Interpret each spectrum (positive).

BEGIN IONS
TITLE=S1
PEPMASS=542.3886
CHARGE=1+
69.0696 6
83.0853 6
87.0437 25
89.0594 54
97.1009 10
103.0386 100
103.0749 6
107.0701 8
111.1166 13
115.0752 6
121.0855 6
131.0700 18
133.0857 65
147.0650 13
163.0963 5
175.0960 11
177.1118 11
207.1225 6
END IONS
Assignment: Ion C26H56NO10+, likely [M+NH4]+ of C26H52O10; structure open. It comes off at 14.8 min.
Fragment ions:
m/z 207.1225 C9H19O5+
m/z 177.1118 C8H17O4+
m/z 175.0960 C8H15O4+
m/z 163.0963 C7H15O4+
m/z 147.0650 C6H11O4+
m/z 133.0857 C6H13O3+
m/z 131.0700 C6H11O3+
m/z 121.0855 C5H13O3+
m/z 115.0752 C6H11O2+
m/z 111.1166 C8H15+
m/z 107.0701 C4H11O3+
m/z 103.0749 C5H11O2+
m/z 103.0386 C4H7O3+
m/z 97.1009 C7H13+
m/z 89.0594 C4H9O2+
m/z 87.0437 C4H7O2+
m/z 83.0853 C6H11+
m/z 69.0696 C5H9+

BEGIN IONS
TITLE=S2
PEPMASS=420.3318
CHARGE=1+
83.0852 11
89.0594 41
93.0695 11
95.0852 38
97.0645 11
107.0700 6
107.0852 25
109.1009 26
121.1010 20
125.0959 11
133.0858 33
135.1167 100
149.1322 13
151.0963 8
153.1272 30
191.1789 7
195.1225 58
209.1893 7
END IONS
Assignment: Ion C22H46NO6+, likely [M+NH4]+ of C22H42O6; structure open. It comes off at 16.7 min.
Fragment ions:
m/z 209.1893 C14H25O+
m/z 195.1225 C8H19O5+
m/z 191.1789 C14H23+
m/z 153.1272 C10H17O+
m/z 151.0963 C6H15O4+
m/z 149.1322 C11H17+
m/z 135.1167 C10H15+
m/z 125.0959 C8H13O+
m/z 121.1010 C9H13+
m/z 109.1009 C8H13+
m/z 107.0852 C8H11+
m/z 107.0700 C4H11O3+
m/z 97.0645 C6H9O+
m/z 95.0852 C7H11+
m/z 93.0695 C7H9+
m/z 83.0852 C6H11+

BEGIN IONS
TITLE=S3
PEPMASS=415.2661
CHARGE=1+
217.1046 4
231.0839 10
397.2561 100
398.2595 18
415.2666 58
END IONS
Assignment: Ion C20H40NaO7+, likely [M+Na]+ of C20H40O7; structure open. It comes off at 14.1 min.
Fragment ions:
m/z 415.2666 C20H40NaO7+ (precursor)
m/z 397.2561 C20H38NaO6+ loss of H2O
m/z 231.0839 C8H16NaO6+

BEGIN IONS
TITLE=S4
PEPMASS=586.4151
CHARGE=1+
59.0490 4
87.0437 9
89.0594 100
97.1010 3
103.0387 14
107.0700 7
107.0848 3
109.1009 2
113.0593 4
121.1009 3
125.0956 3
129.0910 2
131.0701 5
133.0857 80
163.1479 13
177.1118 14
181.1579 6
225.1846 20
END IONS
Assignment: Ion C28H60NO11+, likely [M+NH4]+ of C28H56O11; structure open. It comes off at 14.7 min.
Fragment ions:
m/z 225.1846 C14H25O2+
m/z 181.1579 C12H21O+
m/z 177.1118 C8H17O4+
m/z 163.1479 C12H19+
m/z 133.0857 C6H13O3+
m/z 131.0701 C6H11O3+
m/z 107.0700 C4H11O3+
m/z 103.0387 C4H7O3+
m/z 89.0594 C4H9O2+
m/z 87.0437 C4H7O2+

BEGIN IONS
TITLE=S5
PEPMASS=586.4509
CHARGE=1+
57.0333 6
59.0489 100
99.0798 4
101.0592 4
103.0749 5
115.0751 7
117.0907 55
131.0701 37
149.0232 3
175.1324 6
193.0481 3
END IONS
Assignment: Ion C29H64NO10+, likely [M+NH4]+ of C29H60O10; structure open. Likely class: Organooxygen compounds. It comes off at 14.3 min.
Fragment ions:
m/z 175.1324 C9H19O3+
m/z 131.0701 C6H11O3+
m/z 117.0907 C6H13O2+
m/z 115.0751 C6H11O2+
m/z 103.0749 C5H11O2+
m/z 101.0592 C5H9O2+
m/z 99.0798 C6H11O+
m/z 59.0489 C3H7O+
m/z 57.0333 C3H5O+
Ranked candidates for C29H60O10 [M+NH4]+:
0.45 CCOC(C)COC(C)COC(C)COC(C)COC(C)COC(C)COC(C)COC(C)COC(C)CO
0.24 CCOCC(C)OCC(C)OCC(C)OCC(C)OCC(C)OCC(C)OCC(C)OCC(C)OCC(C)O
0.31 not listed

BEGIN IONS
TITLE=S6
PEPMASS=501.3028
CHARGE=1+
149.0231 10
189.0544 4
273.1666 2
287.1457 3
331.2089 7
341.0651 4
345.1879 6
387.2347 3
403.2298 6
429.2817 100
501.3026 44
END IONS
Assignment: Ion C24H46NaO9+, likely [M+Na]+ of C24H46O9; structure open. This ion alone may not settle the call. It comes off at 16.6 min.
Fragment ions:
m/z 501.3026 C24H46NaO9+ (precursor)
m/z 429.2817 C21H42NaO7+ loss of C3H4O2
m/z 403.2298 C18H36NaO8+ loss of C6H10O
m/z 345.1879 C15H30NaO7+
m/z 331.2089 C15H32NaO6+
m/z 149.0231 C8H5O3+

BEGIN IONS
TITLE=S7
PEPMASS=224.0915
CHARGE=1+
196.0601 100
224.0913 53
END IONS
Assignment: Ion formula C11H14NO4+; adduct and structure open. It comes off at 16.0 min.
Fragment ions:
m/z 224.0913 C11H14NO4+ (precursor)
m/z 196.0601 C9H10NO4+ loss of C2H4

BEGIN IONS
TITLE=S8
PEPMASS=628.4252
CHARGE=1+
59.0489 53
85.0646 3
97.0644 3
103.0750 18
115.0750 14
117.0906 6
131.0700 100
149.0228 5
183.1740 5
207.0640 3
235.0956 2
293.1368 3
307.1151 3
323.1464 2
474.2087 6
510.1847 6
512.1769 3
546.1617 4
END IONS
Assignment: Ion C30H62NO12+, likely [M+NH4]+ of C30H58O12; structure open. It comes off at 16.2 min.
Fragment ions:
m/z 183.1740 C12H23O+
m/z 149.0228 C8H5O3+
m/z 131.0700 C6H11O3+
m/z 117.0906 C6H13O2+
m/z 115.0750 C6H11O2+
m/z 103.0750 C5H11O2+
m/z 59.0489 C3H7O+

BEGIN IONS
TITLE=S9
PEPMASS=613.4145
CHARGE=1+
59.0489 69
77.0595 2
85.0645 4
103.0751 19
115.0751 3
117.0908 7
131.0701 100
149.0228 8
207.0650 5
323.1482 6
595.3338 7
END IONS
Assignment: Best ion formula, uncertain: C30H61O12+. This ion alone may not settle the call. It comes off at 15.7 min.
Fragment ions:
m/z 323.1482 C17H23O6+
m/z 207.0650 C11H11O4+
m/z 149.0228 C8H5O3+
m/z 131.0701 C6H11O3+
m/z 117.0908 C6H13O2+
m/z 103.0751 C5H11O2+
m/z 59.0489 C3H7O+

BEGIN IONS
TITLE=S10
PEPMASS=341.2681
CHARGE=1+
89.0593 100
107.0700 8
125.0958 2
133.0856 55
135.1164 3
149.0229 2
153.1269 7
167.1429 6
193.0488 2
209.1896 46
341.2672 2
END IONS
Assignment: Ion formula C20H37O4+; adduct and structure open. It comes off at 16.4 min.
Fragment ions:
m/z 341.2672 C20H37O4+ (precursor)
m/z 209.1896 C14H25O+
m/z 167.1429 C11H19O+
m/z 153.1269 C10H17O+
m/z 107.0700 C4H11O3+

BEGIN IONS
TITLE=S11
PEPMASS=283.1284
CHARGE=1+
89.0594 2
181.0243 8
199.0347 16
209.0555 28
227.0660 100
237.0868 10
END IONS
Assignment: Ion C13H19N2O5+, likely [M+H]+ of C13H18N2O5; structure open. It comes off at 16.0 min.
Fragment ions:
m/z 237.0868 C11H13N2O4+ loss of C2H6O
m/z 227.0660 C9H11N2O5+ loss of C4H8
m/z 209.0555 C9H9N2O4+ loss of C4H10O
m/z 199.0347 C7H7N2O5+ loss of C6H12
m/z 181.0243 C7H5N2O4+
Ranked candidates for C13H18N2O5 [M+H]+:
0.37 diethyl 2-amino-6-ethoxypyridine-3,5-dicarboxylate, CCOC(=O)c1cc(C(=O)OCC)c(OCC)nc1N
0.63 not listed

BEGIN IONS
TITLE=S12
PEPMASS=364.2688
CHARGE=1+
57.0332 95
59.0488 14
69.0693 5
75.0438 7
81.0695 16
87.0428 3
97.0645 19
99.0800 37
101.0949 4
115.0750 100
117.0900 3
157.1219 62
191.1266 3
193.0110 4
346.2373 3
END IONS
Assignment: Ion C18H38NO6+, likely [M+NH4]+ of C18H34O6; structure open. It comes off at 14.3 min.
Fragment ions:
m/z 157.1219 C9H17O2+
m/z 115.0750 C6H11O2+
m/z 101.0949 C6H13O+
m/z 99.0800 C6H11O+
m/z 97.0645 C6H9O+
m/z 81.0695 C6H9+
m/z 75.0438 C3H7O2+
m/z 69.0693 C5H9+
m/z 59.0488 C3H7O+
m/z 57.0332 C3H5O+

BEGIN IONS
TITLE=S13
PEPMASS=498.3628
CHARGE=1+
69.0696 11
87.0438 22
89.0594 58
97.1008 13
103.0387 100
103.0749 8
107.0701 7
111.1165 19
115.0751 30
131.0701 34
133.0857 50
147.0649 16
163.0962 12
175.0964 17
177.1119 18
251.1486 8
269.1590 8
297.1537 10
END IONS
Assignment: Ion C24H52NO9+, likely [M+NH4]+ of C24H48O9; structure open. It comes off at 14.7 min.
Fragment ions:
m/z 297.1537 C12H25O8+
m/z 269.1590 C11H25O7+
m/z 251.1486 C11H23O6+
m/z 177.1119 C8H17O4+
m/z 175.0964 C8H15O4+
m/z 163.0962 C7H15O4+
m/z 147.0649 C6H11O4+
m/z 133.0857 C6H13O3+
m/z 131.0701 C6H11O3+
m/z 115.0751 C6H11O2+
m/z 111.1165 C8H15+
m/z 107.0701 C4H11O3+
m/z 103.0749 C5H11O2+
m/z 103.0387 C4H7O3+
m/z 97.1008 C7H13+
m/z 89.0594 C4H9O2+
m/z 87.0438 C4H7O2+
m/z 69.0696 C5H9+
Ranked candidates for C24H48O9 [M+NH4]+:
0.11 O=C(COCCOCCOCCOCCOCCO)OCCCCCCCCCCCCO (in silico)
0.89 not listed

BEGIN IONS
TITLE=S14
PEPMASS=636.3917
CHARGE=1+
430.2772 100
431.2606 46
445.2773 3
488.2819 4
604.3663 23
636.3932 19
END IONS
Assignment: No annotation. It comes off at 15.1 min.

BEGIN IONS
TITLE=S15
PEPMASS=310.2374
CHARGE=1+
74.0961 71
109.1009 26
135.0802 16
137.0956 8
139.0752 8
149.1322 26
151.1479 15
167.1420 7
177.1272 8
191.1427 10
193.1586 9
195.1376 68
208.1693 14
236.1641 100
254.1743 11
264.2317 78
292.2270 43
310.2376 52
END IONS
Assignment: Ion C18H32NO3+, likely [M+H]+ of C18H31NO3; structure open. It comes off at 16.2 min.
Fragment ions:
m/z 310.2376 C18H32NO3+ (precursor)
m/z 292.2270 C18H30NO2+ loss of H2O
m/z 264.2317 C17H30NO+ loss of CH2O2
m/z 254.1743 C14H24NO3+ loss of C4H8
m/z 236.1641 C14H22NO2+ loss of C4H10O
m/z 208.1693 C13H22NO+
m/z 195.1376 C12H19O2+
m/z 193.1586 C13H21O+
m/z 191.1427 C13H19O+
m/z 177.1272 C12H17O+
m/z 167.1420 C11H19O+
m/z 151.1479 C11H19+
m/z 149.1322 C11H17+
m/z 139.0752 C8H11O2+
m/z 137.0956 C9H13O+
m/z 135.0802 C9H11O+
m/z 109.1009 C8H13+
m/z 74.0961 C4H12N+

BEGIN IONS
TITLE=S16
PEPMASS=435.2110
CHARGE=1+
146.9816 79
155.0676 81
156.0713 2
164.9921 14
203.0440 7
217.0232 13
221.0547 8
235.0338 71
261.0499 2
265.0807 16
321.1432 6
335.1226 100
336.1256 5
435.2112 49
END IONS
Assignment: Level 3: related to the [M+Na]+ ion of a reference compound, CCCCOCCOP(=O)(OCCOCCCC)OCCOCCC(C)O, with -H2 (-2.0157 Da). (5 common, 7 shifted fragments) Ion C18H37NaO8P+, neutral C18H37O8P. Likely change: two fewer hydrogens (one more ring or double bond). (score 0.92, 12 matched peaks). It comes off at 15.6 min.
Fragment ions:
m/z 435.2112 C18H37NaO8P+ (precursor)
m/z 335.1226 C12H25NaO7P+
m/z 321.1432 C12H27NaO6P+
m/z 261.0499 C8H15NaO6P+
m/z 235.0338 C6H13NaO6P+
m/z 221.0547 C6H15NaO5P+
m/z 217.0232 C6H11NaO5P+
m/z 203.0440 C6H13NaO4P+
m/z 164.9921 C2H7NaO5P+
m/z 155.0676 C6H12NaO3+
m/z 146.9816 C2H5NaO4P+

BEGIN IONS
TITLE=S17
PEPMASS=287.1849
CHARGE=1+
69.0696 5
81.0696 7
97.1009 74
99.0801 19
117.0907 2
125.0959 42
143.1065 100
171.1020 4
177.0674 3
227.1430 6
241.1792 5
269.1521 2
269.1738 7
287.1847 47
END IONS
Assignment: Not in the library, but it fragments like Gemcabene (CC(C)(CCCCOCCCCC(C)(C)C(=O)O)C(=O)O) offset by -16.0313 = -CH4. (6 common, 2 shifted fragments) Formula C15H26O5, [M+H]+. Treat the relationship as a lead only. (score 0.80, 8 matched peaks). It comes off at 14.2 min.
Fragment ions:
m/z 287.1847 C15H27O5+ (precursor)
m/z 241.1792 C14H25O3+ loss of CH2O2
m/z 143.1065 C8H15O2+
m/z 125.0959 C8H13O+
m/z 99.0801 C6H11O+
m/z 97.1009 C7H13+
m/z 81.0696 C6H9+
m/z 69.0696 C5H9+

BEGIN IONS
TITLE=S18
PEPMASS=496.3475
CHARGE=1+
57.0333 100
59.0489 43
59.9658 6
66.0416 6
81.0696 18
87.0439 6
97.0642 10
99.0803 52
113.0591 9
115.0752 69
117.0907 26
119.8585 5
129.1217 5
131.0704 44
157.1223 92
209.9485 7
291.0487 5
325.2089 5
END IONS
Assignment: Ion C24H50NO9+, likely [M+NH4]+ of C24H46O9; structure open. It comes off at 16.6 min.
Fragment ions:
m/z 157.1223 C9H17O2+
m/z 131.0704 C6H11O3+
m/z 117.0907 C6H13O2+
m/z 115.0752 C6H11O2+
m/z 113.0591 C6H9O2+
m/z 99.0803 C6H11O+
m/z 97.0642 C6H9O+
m/z 87.0439 C4H7O2+
m/z 81.0696 C6H9+
m/z 59.0489 C3H7O+
m/z 57.0333 C3H5O+

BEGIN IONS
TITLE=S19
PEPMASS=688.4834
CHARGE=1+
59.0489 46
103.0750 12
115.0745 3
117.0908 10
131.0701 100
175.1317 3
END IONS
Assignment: Ion C33H70NO13+, likely [M+NH4]+ of C33H66O13; structure open. Likely class: Organooxygen compounds. It comes off at 16.8 min.
Fragment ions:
m/z 131.0701 C6H11O3+
m/z 117.0908 C6H13O2+
m/z 103.0750 C5H11O2+
m/z 59.0489 C3H7O+
Ranked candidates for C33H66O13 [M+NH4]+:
0.10 CC(O)COC(C)COC(C)COC(C)COC(C)COC(C)COC(C)COC(C)COC(C)COC(C)COC(C)C(=O)O (in silico)
0.08 CC(O)COC(C)COC(C)COC(C)COC(C)COC(C)COC(C)COC(C)COC(C)COC(C)COCCC(=O)O
0.82 not listed

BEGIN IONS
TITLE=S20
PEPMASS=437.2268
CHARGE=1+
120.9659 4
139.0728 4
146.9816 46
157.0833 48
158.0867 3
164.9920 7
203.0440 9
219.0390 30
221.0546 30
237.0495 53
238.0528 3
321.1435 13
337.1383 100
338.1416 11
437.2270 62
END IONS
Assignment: Ion C18H39NaO8P+, likely [M+Na]+ of C18H39O8P; structure open. Likely class: Organic phosphoric acids and derivatives. It comes off at 14.9 min.
Fragment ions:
m/z 437.2270 C18H39NaO8P+ (precursor)
m/z 337.1383 C12H27NaO7P+
m/z 321.1435 C12H27NaO6P+
m/z 237.0495 C6H15NaO6P+
m/z 221.0546 C6H15NaO5P+
m/z 219.0390 C6H13NaO5P+
m/z 203.0440 C6H13NaO4P+
m/z 164.9920 C2H7NaO5P+
m/z 157.0833 C6H14NaO3+
m/z 146.9816 C2H5NaO4P+
m/z 139.0728 C6H12NaO2+
Ranked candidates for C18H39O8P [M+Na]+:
0.36 bis(2-butoxyethyl) 2-(4-hydroxybutoxy)ethyl phosphate, CCCCOCCOP(=O)(OCCOCCCC)OCCOCCCCO
0.25 bis(2-butoxyethyl) 2-(3-hydroxybutoxy)ethyl phosphate, CCCCOCCOP(=O)(OCCOCCCC)OCCOCCC(C)O
0.04 bis(2-butoxyethyl) 2-(2-hydroxybutoxy)ethyl phosphate, CCCCOCCOP(=O)(OCCOCCCC)OCCOCC(O)CC (in silico)
0.35 not listed

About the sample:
Source given for the study: environmental samples
Acquired on: Q Exactive
Preparation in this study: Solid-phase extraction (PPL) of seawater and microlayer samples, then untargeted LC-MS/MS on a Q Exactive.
This injection: extract: solid-phase extraction (PPL); setting: seaspray mesocosm; material: filter
Data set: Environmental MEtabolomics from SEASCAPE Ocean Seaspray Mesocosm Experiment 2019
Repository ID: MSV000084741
